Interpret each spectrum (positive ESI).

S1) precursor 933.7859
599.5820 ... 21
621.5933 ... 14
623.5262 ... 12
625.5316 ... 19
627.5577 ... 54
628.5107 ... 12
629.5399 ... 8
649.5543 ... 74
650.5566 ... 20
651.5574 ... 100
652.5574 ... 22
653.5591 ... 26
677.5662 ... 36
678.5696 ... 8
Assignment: Tentative composition C59H106NaO6+. Retention time: 28.3 min.
Peak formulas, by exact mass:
  621.5933 C42H78NaO+
  623.5262 C38H71O6+
  627.5577 C38H75O6+
  651.5574 C40H75O6+
  677.5662 C40H78NaO6+

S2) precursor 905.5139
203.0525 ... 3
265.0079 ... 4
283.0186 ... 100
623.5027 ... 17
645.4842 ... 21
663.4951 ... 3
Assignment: [M+Na]+ of PI 38:6, C47H79O13P. Retention time: 14.7 min.
Peak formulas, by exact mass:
  265.0079 C6H11NaO8P+
  283.0186 C6H13NaO9P+

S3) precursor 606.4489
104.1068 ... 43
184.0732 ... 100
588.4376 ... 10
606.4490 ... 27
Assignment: Level 3: LPC 24:1 | C32H64NO7P | [M+H]+. Retention time: 13.5 min.
Peak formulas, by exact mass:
  104.1068 C5H14NO+
  184.0732 C5H15NO4P+
  588.4376 C32H63NO6P+ (H2O lost)
  606.4490 C32H65NO7P+ (precursor)

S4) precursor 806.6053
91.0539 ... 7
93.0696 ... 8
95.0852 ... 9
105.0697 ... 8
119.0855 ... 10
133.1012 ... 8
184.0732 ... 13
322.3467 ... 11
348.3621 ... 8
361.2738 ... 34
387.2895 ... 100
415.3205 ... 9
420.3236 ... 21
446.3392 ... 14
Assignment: The ion is C47H85NO7P+. Retention time: 23.1 min.
Peak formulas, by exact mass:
  91.0539 C7H7+
  93.0696 C7H9+
  95.0852 C7H11+
  105.0697 C8H9+
  119.0855 C9H11+
  133.1012 C10H13+
  184.0732 C5H15NO4P+
  322.3467 C22H44N+
  348.3621 C24H46N+
  361.2738 C23H37O3+
  387.2895 C25H39O3+
  415.3205 C27H43O3+
  420.3236 C22H47NO4P+
  446.3392 C24H49NO4P+

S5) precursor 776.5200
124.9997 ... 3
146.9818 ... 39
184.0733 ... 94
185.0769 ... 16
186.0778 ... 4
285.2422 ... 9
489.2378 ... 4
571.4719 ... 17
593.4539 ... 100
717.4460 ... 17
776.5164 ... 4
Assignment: The ion is C42H76NNaO8P+. Class: Glycerophospholipids. Retention time: 16.6 min.
Peak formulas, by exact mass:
  146.9818 C2H5NaO4P+
  285.2422 C17H33O3+
  571.4719 C37H63O4+
  717.4460 C39H67NaO8P+ (C3H9N lost)
  776.5164 C42H76NNaO8P+ (precursor)

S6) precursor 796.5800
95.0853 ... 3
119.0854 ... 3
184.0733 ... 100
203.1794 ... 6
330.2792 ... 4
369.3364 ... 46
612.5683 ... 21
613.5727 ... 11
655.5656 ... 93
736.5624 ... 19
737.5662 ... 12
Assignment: The ion is C45H83NO8P+. Class: Glycerophospholipids. Retention time: 22.5 min.
Peak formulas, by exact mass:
  184.0733 C5H15NO4P+
  203.1794 C15H23+
  330.2792 C22H36NO+
  369.3364 C23H45O3+
  655.5656 C43H75O4+
  736.5624 C43H79NO6P+ (C2H4O2 lost)

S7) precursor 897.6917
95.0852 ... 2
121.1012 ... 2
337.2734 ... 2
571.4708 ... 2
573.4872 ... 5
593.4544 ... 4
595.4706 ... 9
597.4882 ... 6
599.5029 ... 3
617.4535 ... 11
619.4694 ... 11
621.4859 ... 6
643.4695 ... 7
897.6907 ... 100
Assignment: Ion C57H94NaO6+, likely [M+Na]+ of C57H94O6; structure open. Class: Glycerolipids. Retention time: 26.2 min.
Peak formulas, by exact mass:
  95.0852 C7H11+
  121.1012 C9H13+
  337.2734 C21H37O3+
  597.4882 C39H65O4+
  897.6907 C57H94NaO6+ (precursor)

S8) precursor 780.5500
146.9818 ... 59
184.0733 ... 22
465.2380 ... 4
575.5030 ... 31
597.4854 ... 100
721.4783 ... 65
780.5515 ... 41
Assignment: Ion C42H80NNaO8P+, likely [M+Na]+ of C42H80NO8P; structure open. Class: Glycerophospholipids. Retention time: 19.2 min.
Peak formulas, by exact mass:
  146.9818 C2H5NaO4P+
  465.2380 C23H39NaO6P+
  721.4783 C39H71NaO8P+ (C3H9N lost)
  780.5515 C42H80NNaO8P+ (precursor)

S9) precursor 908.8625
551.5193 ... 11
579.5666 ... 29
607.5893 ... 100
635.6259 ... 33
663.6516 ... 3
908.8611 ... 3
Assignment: The ion is C57H114NO6+. Class: Glycerolipids. Retention time: 30.0 min.

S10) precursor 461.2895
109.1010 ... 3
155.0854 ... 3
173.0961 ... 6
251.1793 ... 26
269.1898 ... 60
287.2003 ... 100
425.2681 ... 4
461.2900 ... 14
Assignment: Ion C27H41O6+, likely [M+H]+ of C27H40O6; structure open. Retention time: 3.0 min.
Peak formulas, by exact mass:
  173.0961 C12H13O+
  251.1793 C19H23+
  269.1898 C19H25O+
  287.2003 C19H27O2+
  461.2900 C27H41O6+ (precursor)

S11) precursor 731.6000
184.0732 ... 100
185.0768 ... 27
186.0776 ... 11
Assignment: The ion is C41H84N2O6P+. Class: Sphingolipids. Retention time: 18.7 min.
Peak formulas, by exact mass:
  184.0732 C5H15NO4P+

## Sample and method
Source: Homo sapiens
MS platform: LTQ Velos ETD
Run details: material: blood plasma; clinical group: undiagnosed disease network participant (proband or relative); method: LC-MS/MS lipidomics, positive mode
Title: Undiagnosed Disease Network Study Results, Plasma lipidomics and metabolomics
